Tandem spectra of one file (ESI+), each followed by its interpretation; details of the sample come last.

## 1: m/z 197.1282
mass=84.0445;height=100 C4H6NO+, mass=86.0965;height=95 C5H12N+, mass=129.0658;height=17 C5H9N2O2+ (C5H8 lost), mass=197.1285;height=15 C10H17N2O2+ precursor, mass=141.0658;height=9 C6H9N2O2+ (C4H8 lost), mass=152.1069;height=7 C9H14NO+ (CH3NO lost), mass=113.0709;height=6 C5H9N2O+ (C5H8O lost)
Identity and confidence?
Ion formula C10H17N2O2+; adduct and structure open. RT = 110 s

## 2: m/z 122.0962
mass=105.0699;height=100 C8H9+ (NH3 lost), mass=79.0180;height=29, mass=88.0232;height=12
Best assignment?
Ion formula C8H12N+; adduct and structure open. Likely class: Benzene and substituted derivatives. RT = 44 s

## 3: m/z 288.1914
mass=189.1233;height=100 C8H17N2O3+ (C5H9NO lost), mass=132.1019;height=73 C6H14NO2+, mass=86.0965;height=72 C5H12N+, mass=157.0972;height=64 C7H13N2O2+, mass=143.1178;height=42 C7H15N2O+, mass=129.1021;height=21 C6H13N2O+, mass=243.1697;height=9 C12H23N2O3+ (CH3NO lost), mass=288.1934;height=9 C13H26N3O4+ precursor, mass=270.1451;height=8, mass=171.1125;height=8 C8H15N2O2+
What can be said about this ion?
Ion C13H26N3O4+, likely [M+H]+ of C13H25N3O4; structure open. RT = 106 s.
Ranked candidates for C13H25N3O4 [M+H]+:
  Val-Gly-Leu, CC(C)CC(NC(=O)CNC(=O)C(N)C(C)C)C(=O)O (0.23)
  Val-Gly-Ile, CCC(C)C(NC(=O)CNC(=O)C(N)C(C)C)C(=O)O (0.16)
  none of these (0.61)

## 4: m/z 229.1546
mass=229.1546;height=100 C11H21N2O3+ precursor, mass=116.0705;height=20 C5H10NO2+, mass=86.0964;height=12 C5H12N+, mass=183.1491;height=12 C10H19N2O+ (CH2O2 lost), mass=112.0756;height=7 C6H10NO+, mass=129.1023;height=6 C6H13N2O+, mass=130.1059;height=4, mass=140.0706;height=4 C7H10NO2+ (C4H11NO lost), mass=211.1247;height=2, mass=84.0809;height=2 C5H10N+
What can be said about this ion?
Ion C11H21N2O3+, likely [M+H]+ of C11H20N2O3; structure open. RT = 35 s.
Ranked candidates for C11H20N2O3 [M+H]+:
  Leucylproline, CC(C)CC(N)C(=O)N1CCCC1C(=O)O (0.05)
  Pro-ile, CCC(C)C(NC(=O)C1CCCN1)C(=O)O (0.04)
  H-Ile-Pro-OH, CCC(C)C(N)C(=O)N1CCCC1C(=O)O (0.04)
  none of these (0.87)

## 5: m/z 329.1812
mass=105.0658;height=100 C3H9N2O2+, mass=197.1283;height=50 C10H17N2O2+, mass=86.0965;height=42 C5H12N+, mass=312.1545;height=16 C14H22N3O5+ (NH3 lost), mass=225.1233;height=16 C11H17N2O3+, mass=311.1706;height=14 C14H23N4O4+ (H2O lost), mass=84.0444;height=11 C4H6NO+, mass=87.0554;height=11 C3H7N2O+, mass=141.0661;height=5 C6H9N2O2+, mass=129.0659;height=5 C5H9N2O2+
What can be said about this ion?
Ion C14H25N4O5+, likely [M+H]+ of C14H24N4O5; structure open. RT = 64 s.
Ranked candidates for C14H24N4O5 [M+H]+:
  CC(C)CC(NC(=O)C1CCC(=O)N1)C(=O)NC(CO)C(N)=O (in silico) (0.19)
  none of these (0.81)

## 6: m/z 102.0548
mass=102.0549;height=100 C4H8NO2+ precursor, mass=84.0444;height=81 C4H6NO+ (H2O lost), mass=85.0284;height=36 C4H5O2+ (NH3 lost), mass=85.0760;height=36, mass=85.0650;height=5, mass=79.0180;height=4
What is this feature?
Ion formula C4H8NO2+; adduct and structure open. Possibly formed in the source. RT = 22 s

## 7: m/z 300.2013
mass=89.0597;height=100 C4H9O2+, mass=133.0859;height=63 C6H13O3+, mass=283.1747;height=62 C12H27O7+ (NH3 lost), mass=197.1284;height=49, mass=86.0965;height=33, mass=177.1121;height=19, mass=84.0445;height=12, mass=225.1234;height=11, mass=116.0706;height=8, mass=141.0658;height=5
Best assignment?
Ion formula C12H30NO7+; adduct and structure open. RT = 91 s

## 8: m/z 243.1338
mass=86.0965;height=100 C5H12N+, mass=197.1283;height=87 C10H17N2O2+ (CH2O2 lost), mass=102.0913;height=70 C5H12NO+, mass=225.1234;height=51 C11H17N2O3+ (H2O lost), mass=84.0445;height=41 C4H6NO+, mass=123.1168;height=24 C9H15+, mass=193.1383;height=16, mass=129.0657;height=15 C5H9N2O2+, mass=141.0656;height=10 C6H9N2O2+, mass=81.0700;height=7 C6H9+
Which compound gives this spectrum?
Ion C11H19N2O4+, likely [M+H]+ of C11H18N2O4; structure open. RT = 96 s.
Ranked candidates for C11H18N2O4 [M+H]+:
  CC(C)CC1NC(=O)C(CCC(=O)O)NC1=O (0.15)
  Pyroglutamylleucine, CC(C)CC(NC(=O)C1CCC(=O)N1)C(=O)O (0.06)
  3-(5-butan-2-yl-3,6-dioxopiperazin-2-yl)propanoic acid, CCC(C)C1NC(=O)C(CCC(=O)O)NC1=O (0.04)
  PyroglutamylIsoleucine, CCC(C)C(NC(=O)C1CCC(=O)N1)C(=O)O (0.03)
  none of these (0.72)

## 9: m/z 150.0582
mass=104.0528;height=100 C4H10NS+ (CH2O2 lost), mass=133.0317;height=82 C5H9O2S+ (NH3 lost), mass=102.0549;height=29 C4H8NO2+ (CH4S lost), mass=150.0574;height=16 C5H12NO2S+ precursor, mass=87.0263;height=8 C4H7S+ (CH5NO2 lost), mass=86.0601;height=5 C4H8NO+ (CH4OS lost), mass=121.0647;height=4
Which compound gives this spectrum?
Best structure, with high confidence: Methionine, CSCCC(N)C(=O)O (C5H11NO2S, [M+H]+). Likely class: Carboxylic acids and derivatives. RT = 23 s.
Ranked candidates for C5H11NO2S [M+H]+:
  Methionine, CSCCC(N)C(=O)O (0.90)
  none of these (0.10)

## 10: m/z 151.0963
mass=87.0441;height=100 C4H7O2+ (C2H8O2 lost), mass=89.0597;height=35 C4H9O2+ (C2H6O2 lost), mass=128.0192;height=19, mass=100.0243;height=8, mass=119.0161;height=8
What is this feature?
Ion formula C6H15O4+; adduct and structure open. RT = 27 s

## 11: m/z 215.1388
mass=215.1391;height=100 C10H19N2O3+ precursor, mass=116.0706;height=47 C5H10NO2+ (C5H9NO lost), mass=198.0761;height=21, mass=98.0601;height=12 C5H8NO+, mass=169.1334;height=9 C9H17N2O+ (CH2O2 lost), mass=126.0549;height=7 C6H8NO2+ (C4H11NO lost), mass=86.0965;height=6 C5H12N+, mass=169.0967;height=4 C8H13N2O2+ (C2H6O lost), mass=170.0814;height=4 C8H12NO3+ (C2H7N lost), mass=86.0601;height=4 C4H8NO+
Best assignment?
Ion C10H19N2O3+, likely [M+H]+ of C10H18N2O3; structure open. RT = 27 s

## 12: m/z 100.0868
mass=100.0868;height=100 C4H10N3+ precursor, mass=83.0604;height=46 C4H7N2+ (NH3 lost), mass=82.0652;height=5
Annotation?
Ion C4H10N3+, likely [M+H]+ of C4H9N3; structure open. RT = 21 s

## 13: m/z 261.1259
mass=197.1284;height=100 C10H17N2O2+ (CH4OS lost), mass=261.1239;height=20 C11H21N2O3S+ precursor, mass=169.1335;height=11 C9H17N2O+ (C2H4O2S lost), mass=136.0757;height=11 C8H10NO+, mass=141.1020;height=5 C7H13N2O+
Which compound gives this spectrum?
Ion C11H21N2O3S+, likely [M+H]+ of C11H20N2O3S; structure open. RT = 75 s

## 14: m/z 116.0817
mass=116.0816;height=100 C4H10N3O+ precursor, mass=98.0712;height=79 C4H8N3+ (H2O lost)
Best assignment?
Ion C4H10N3O+, likely [M+H]+ of C4H9N3O; structure open. RT = 20 s

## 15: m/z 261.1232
mass=120.0808;height=100 C8H10N+, mass=261.1231;height=83 C14H17N2O3+ precursor, mass=86.0601;height=41 C4H8NO+, mass=215.1180;height=29 C13H15N2O+ (CH2O2 lost), mass=187.1229;height=20 C12H15N2+ (C2H2O3 lost), mass=233.1283;height=12, mass=170.0963;height=6 C12H12N+ (C2H5NO3 lost)
What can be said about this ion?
Tentative: cyclo(-L-Phe-D-6-Hyp) (C14H16N2O3, [M+H]+), c1ccc(CC2NC(=O)C3(O)CCCN3C2=O)cc1, or a close isomer. RT = 107 s

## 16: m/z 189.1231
mass=86.0965;height=100 C5H12N+, mass=132.1019;height=71 C6H14NO2+ (C2H3NO lost), mass=143.1179;height=55 C7H15N2O+ (CH2O2 lost), mass=189.1231;height=4 C8H17N2O3+ precursor
Annotation?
Ion C8H17N2O3+, likely [M+H]+ of C8H16N2O3; structure open. RT = 34 s.
Ranked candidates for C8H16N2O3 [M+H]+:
  Gly-Ile, CCC(C)C(NC(=O)CN)C(=O)O (0.16)
  Gly-Leu, CC(C)CC(NC(=O)CN)C(=O)O (0.12)
  none of these (0.72)

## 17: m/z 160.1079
mass=101.0597;height=100 C5H9O2+ (CH5N3 lost), mass=160.1080;height=60 C6H14N3O2+ precursor, mass=113.9636;height=28, mass=100.0756;height=15 C5H10NO+ (CH4N2O lost), mass=131.9741;height=15, mass=86.0601;height=9 C4H8NO+ (C2H6N2O lost), mass=118.0862;height=8 C5H12NO2+ (CH2N2 lost), mass=90.9477;height=7, mass=128.0816;height=5 C5H10N3O+ (CH4O lost)
Best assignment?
Ion C6H14N3O2+, likely [M+H]+ of C6H13N3O2; structure open. RT = 32 s.
Ranked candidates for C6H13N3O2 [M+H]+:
  Guanidinobutyric acid methyl ester, COC(=O)CCCNC(=N)N (0.38)
  delta-guanidinovaleric acid, N=C(N)NCCCCC(=O)O (0.07)
  none of these (0.55)

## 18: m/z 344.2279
mass=89.0597;height=100 C4H9O2+, mass=133.0858;height=71 C6H13O3+, mass=327.2009;height=43 C14H31O8+ (NH3 lost), mass=177.1120;height=17 C8H17O4+
What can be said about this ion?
Best structure, with high confidence: heptaethylene glycol, OCCOCCOCCOCCOCCOCCOCCO (C14H30O8, [M+NH4]+). Likely class: Organooxygen compounds. RT = 103 s.
Ranked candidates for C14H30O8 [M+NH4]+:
  heptaethylene glycol, OCCOCCOCCOCCOCCOCCOCCO (0.96)
  none of these (0.04)

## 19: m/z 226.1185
mass=226.1189;height=100 C10H16N3O3+ precursor, mass=125.0597;height=16 C7H9O2+, mass=166.0863;height=13 C9H12NO2+ (CH4N2O lost), mass=208.1085;height=9 C10H14N3O2+ (H2O lost), mass=167.0705;height=6 C9H11O3+ (CH5N3 lost), mass=86.0350;height=6, mass=124.0757;height=6 C7H10NO+, mass=184.0952;height=5, mass=180.1135;height=4 C9H14N3O+ (CH2O2 lost), mass=138.0913;height=3 C8H12NO+ (C2H4N2O2 lost)
Which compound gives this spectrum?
Ion C10H16N3O3+, likely [M+H]+ of C10H15N3O3; structure open. RT = 88 s

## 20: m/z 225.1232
mass=86.0965;height=100 C5H12N+, mass=84.0445;height=54 C4H6NO+, mass=197.1284;height=43 C10H17N2O2+ (CO lost), mass=129.0658;height=9 C5H9N2O2+ (C6H8O lost), mass=141.0658;height=8 C6H9N2O2+ (C5H8O lost), mass=225.1237;height=8 C11H17N2O3+ precursor
Best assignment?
Ion formula C11H17N2O3+; adduct and structure open. RT = 71 s

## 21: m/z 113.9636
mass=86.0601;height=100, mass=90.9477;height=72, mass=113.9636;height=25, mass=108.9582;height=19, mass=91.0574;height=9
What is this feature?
Unknown. RT = 41 s

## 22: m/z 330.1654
mass=106.0498;height=100 C3H8NO3+, mass=197.1283;height=62 C10H17N2O2+, mass=86.0965;height=49 C5H12N+, mass=84.0445;height=18 C4H6NO+, mass=312.1548;height=11 C14H22N3O5+ (H2O lost), mass=225.1233;height=11 C11H17N2O3+, mass=88.0393;height=10 C3H6NO2+, mass=129.0657;height=7 C5H9N2O2+, mass=141.0657;height=7 C6H9N2O2+
Identity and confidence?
Ion formula C14H24N3O6+; adduct and structure open. RT = 76 s.
Ranked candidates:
  Glu-Leu-Ser, CC(C)CC(NC(=O)C(N)CCC(=O)O)C(=O)NC(CO)C(=O)O as [M+H-H2O]+ (0.12)
  CC(C)CC(NC(=O)C1CCC(=O)N1)C(=O)NC(CO)C(=O)O as [M+H]+ (in silico) (0.07)
  Glu-Ile-Ser, CCC(C)C(NC(=O)C(N)CCC(=O)O)C(=O)NC(CO)C(=O)O as [M+H-H2O]+ (0.04)
  none of these (0.77)

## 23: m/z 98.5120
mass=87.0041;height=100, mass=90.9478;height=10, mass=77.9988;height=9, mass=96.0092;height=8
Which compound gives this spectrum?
Unknown. RT = 94 s

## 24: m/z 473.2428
mass=358.1792;height=100 C16H28N3O4S+, mass=294.1809;height=81 C15H24N3O3+, mass=245.0953;height=79, mass=181.0970;height=74 C9H13N2O2+, mass=473.2444;height=54 C21H37N4O6S+ precursor, mass=86.0965;height=39 C5H12N+, mass=116.0706;height=35 C5H10NO2+, mass=220.1444;height=24 C12H18N3O+, mass=221.1287;height=23 C12H17N2O2+, mass=229.1544;height=21 C11H21N2O3+
Annotation?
Ion C21H37N4O6S+, likely [M+H]+ of C21H36N4O6S; structure open. RT = 109 s.
Ranked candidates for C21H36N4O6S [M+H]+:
  CC(C)CC(NC(=O)C1CCCN1C(=O)C(N)CCS(C)=O)C(=O)N1CCCC1C(=O)O (in silico) (0.15)
  CCC(C)C(NC(=O)C1CCCN1C(=O)C(N)CCS(C)=O)C(=O)N1CCCC1C(=O)O (in silico) (0.05)
  none of these (0.80)

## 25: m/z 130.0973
mass=112.0868;height=100 C5H10N3+ (H2O lost), mass=84.0444;height=66 C4H6NO+ (CH6N2 lost), mass=130.0974;height=52 C5H12N3O+ precursor, mass=88.0757;height=17 C4H10NO+ (CH2N2 lost), mass=98.0712;height=16 C4H8N3+ (CH4O lost), mass=87.0189;height=13, mass=84.0808;height=11, mass=87.0041;height=9, mass=113.9636;height=5
Annotation?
Ion formula C5H12N3O+; adduct and structure open. Possibly formed in the source. RT = 25 s

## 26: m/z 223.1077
mass=120.0807;height=100 C8H10N+, mass=166.0862;height=64 C9H12NO2+ (C2H3NO lost), mass=186.0898;height=32, mass=177.1021;height=23 C10H13N2O+ (CH2O2 lost), mass=185.0820;height=11, mass=223.1039;height=5
Best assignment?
[M+H]+ of C11H14N2O3: Glycyl-phenylalanine, NCC(=O)NC(Cc1ccccc1)C(=O)O, or an isomer much like it. RT = 51 s.
Ranked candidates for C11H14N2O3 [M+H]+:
  Glycyl-phenylalanine, NCC(=O)NC(Cc1ccccc1)C(=O)O (0.92)
  none of these (0.08)

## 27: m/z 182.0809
mass=136.0756;height=100 C8H10NO+ (CH2O2 lost), mass=165.0545;height=47 C9H9O3+ (NH3 lost), mass=123.0439;height=36 C7H7O2+ (C2H5NO lost), mass=119.0491;height=21 C8H7O+ (CH5NO2 lost), mass=147.0439;height=20 C9H7O2+ (H2O + NH3 lost), mass=91.0541;height=7 C7H7+ (C2H5NO3 lost), mass=182.0808;height=6 C9H12NO3+ precursor
Annotation?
Neutral formula C9H11NO3 ([M+H]+); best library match Tyrosine, SMILES NC(Cc1ccc(O)cc1)C(=O)O. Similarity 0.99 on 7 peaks. RT = 24 s

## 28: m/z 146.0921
mass=146.0922;height=100 C5H12N3O2+ precursor, mass=86.0601;height=83 C4H8NO+ (CH4N2O lost), mass=87.0441;height=48 C4H7O2+ (CH5N3 lost), mass=104.0705;height=21 C4H10NO2+ (CH2N2 lost), mass=87.0633;height=17, mass=128.0816;height=17 C5H10N3O+ (H2O lost), mass=128.0192;height=14, mass=129.0658;height=12 C5H9N2O2+ (NH3 lost), mass=113.9635;height=7, mass=100.0756;height=7
Annotation?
Ion C5H12N3O2+, likely [M+H]+ of C5H11N3O2; structure open. RT = 23 s.
Ranked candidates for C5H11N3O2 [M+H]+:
  4-guanidinobutanoic acid, NC(N)=NCCCC(=O)O (0.49)
  4-(hydrazinylmethylideneamino)butanoic acid, NN=CNCCCC(=O)O (0.08)
  none of these (0.43)

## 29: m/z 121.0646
mass=121.0647;height=100 C8H9O+ precursor, mass=93.0698;height=36 C7H9+ (CO lost), mass=103.0541;height=29 C8H7+ (H2O lost), mass=91.0542;height=23 C7H7+ (CH2O lost), mass=104.0574;height=9, mass=95.0490;height=6 C6H7O+ (C2H2 lost), mass=94.0732;height=2
What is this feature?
Ion formula C8H9O+; adduct and structure open. RT = 31 s

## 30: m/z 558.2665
mass=558.2667;height=100 C26H36N7O7+ precursor, mass=136.0756;height=48 C8H10NO+, mass=197.1031;height=45 C8H13N4O2+, mass=214.1297;height=17 C8H16N5O2+, mass=395.2031;height=17 C17H27N6O5+, mass=232.1403;height=12 C8H18N5O3+, mass=140.0816;height=9 C6H10N3O+, mass=155.0812;height=8 C7H11N2O2+, mass=345.1440;height=8 C18H21N2O5+, mass=115.0864;height=7 C5H11N2O+
Best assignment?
Ion C26H36N7O7+, likely [M+H]+ of C26H35N7O7; structure open. RT = 58 s.
Ranked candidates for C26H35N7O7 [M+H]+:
  N=C(N)NCCCC(NC(=O)CN)C(=O)NC(Cc1ccc(O)cc1)C(=O)NC(Cc1ccc(O)cc1)C(=O)O (in silico) (0.13)
  none of these (0.87)

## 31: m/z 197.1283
mass=197.1284;height=100 C10H17N2O2+ precursor, mass=86.0965;height=25 C5H12N+, mass=84.0445;height=23 C4H6NO+, mass=169.1335;height=17 C9H17N2O+ (CO lost), mass=124.1120;height=6 C8H14N+ (C2H3NO2 lost), mass=141.1385;height=5 C8H17N2+ (C2O2 lost), mass=100.0756;height=4 C5H10NO+ (C5H7NO lost), mass=129.0657;height=4 C5H9N2O2+ (C5H8 lost), mass=152.1070;height=3 C9H14NO+ (CH3NO lost), mass=180.1018;height=2 C10H14NO2+ (NH3 lost)
What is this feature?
Ion formula C10H17N2O2+; adduct and structure open. RT = 78 s

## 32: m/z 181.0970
mass=181.0970;height=100 C9H13N2O2+ precursor, mass=125.0709;height=10 C6H9N2O+ (C3H4O lost), mass=112.0869;height=10, mass=153.1022;height=5 C8H13N2O+ (CO lost), mass=111.9682;height=1, mass=136.0758;height=1 C8H10NO+ (CH3NO lost), mass=84.0444;height=1 C4H6NO+ (C5H7NO lost), mass=163.0859;height=1 C9H11N2O+ (H2O lost), mass=129.9786;height=1, mass=153.0658;height=1 C7H9N2O2+ (C2H4 lost)
What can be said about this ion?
Ion formula C9H13N2O2+; adduct and structure open. RT = 28 s

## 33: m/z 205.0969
mass=188.0704;height=100 C11H10NO2+ (NH3 lost), mass=146.0599;height=67 C9H8NO+ (C2H5NO lost), mass=144.0807;height=11 C10H10N+ (CH3NO2 lost), mass=159.0916;height=8 C10H11N2+ (CH2O2 lost), mass=118.0650;height=7 C8H8N+ (C3H5NO2 lost)
Identity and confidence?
Tryptophan, C11H12N2O2, [M+H]+, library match (level 2). SMILES NC(Cc1c[nH]c2ccccc12)C(=O)O Alternative with the same formula: O=C(O)CNCc1c[nH]c2ccccc12. RT = 46 s

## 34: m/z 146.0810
mass=86.0601;height=100 C4H8NO+ (C2H4O2 lost), mass=114.0549;height=24 C5H8NO2+ (CH4O lost), mass=101.0597;height=16 C5H9O2+ (CH3NO lost)
Best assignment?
Ion C6H12NO3+, likely [M+H]+ of C6H11NO3; structure open. RT = 36 s

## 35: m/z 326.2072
mass=183.1492;height=100 C10H19N2O+, mass=211.1440;height=58 C11H19N2O2+, mass=116.0706;height=35 C5H10NO2+, mass=229.1547;height=12 C11H21N2O3+ (C5H7NO lost), mass=326.2068;height=9 C16H28N3O4+ precursor, mass=86.0964;height=8 C5H12N+
Best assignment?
Ion C16H28N3O4+, likely [M+H]+ of C16H27N3O4; structure open. RT = 98 s.
Ranked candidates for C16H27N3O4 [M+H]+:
  Pro-Ile-Pro, CCC(C)C(NC(=O)C1CCCN1)C(=O)N1CCCC1C(=O)O (0.47)
  Pro-Leu-Pro, CC(C)CC(NC(=O)C1CCCN1)C(=O)N1CCCC1C(=O)O (0.14)
  none of these (0.39)

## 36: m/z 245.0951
mass=181.0970;height=100 C9H13N2O2+ (CH4OS lost), mass=125.0708;height=17 C6H9N2O+, mass=245.0952;height=14 C10H17N2O3S+ precursor, mass=132.0654;height=4 C5H10NO3+, mass=227.0847;height=4 C10H15N2O2S+ (H2O lost)
Identity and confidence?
Ion formula C10H17N2O3S+; adduct and structure open. Likely class: Carboxylic acids and derivatives. RT = 26 s

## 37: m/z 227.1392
mass=227.1392;height=100 C11H19N2O3+ precursor, mass=86.0965;height=55 C5H12N+, mass=86.0601;height=20 C4H8NO+, mass=114.0549;height=12 C5H8NO2+, mass=181.1334;height=10 C10H17N2O+ (CH2O2 lost), mass=153.1385;height=7 C9H17N2+ (C2H2O3 lost), mass=199.1443;height=6 C10H19N2O2+ (CO lost), mass=136.1120;height=3 C9H14N+ (C2H5NO3 lost), mass=114.0912;height=3 C6H12NO+, mass=90.9765;height=3
Annotation?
Ion C11H19N2O3+, likely [M+H]+ of C11H18N2O3; structure open. RT = 95 s.
Ranked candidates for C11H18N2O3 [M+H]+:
  CC(C)CC1NC(=O)C2C(O)CCN2C1=O (0.27)
  cyclo(L-Leu-L-4-Hyp), CC(C)CC1NC(=O)C2CC(O)CN2C1=O (0.12)
  cyclo(2-Hydroxy-Pro-Leu), CC(C)CC1NC(=O)C2(O)CCCN2C1=O (0.09)
  CCC(C)C1NC(=O)C2C(O)CCN2C1=O (0.06)
  CC(C)CC1N=C(O)C2CCC(O)N2C1=O (0.06)
  none of these (0.40)

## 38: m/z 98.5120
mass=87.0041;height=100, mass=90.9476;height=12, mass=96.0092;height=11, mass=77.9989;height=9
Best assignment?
Unknown. RT = 39 s

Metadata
Organism: Homo sapiens
Acquired on: Q Exactive
Preparation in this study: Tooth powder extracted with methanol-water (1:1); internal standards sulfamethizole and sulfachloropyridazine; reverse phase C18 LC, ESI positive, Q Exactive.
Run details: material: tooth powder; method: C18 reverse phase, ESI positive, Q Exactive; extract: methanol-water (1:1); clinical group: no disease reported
Dataset: phase2 1000 teeth
Tags: Teeth, Stains
Repository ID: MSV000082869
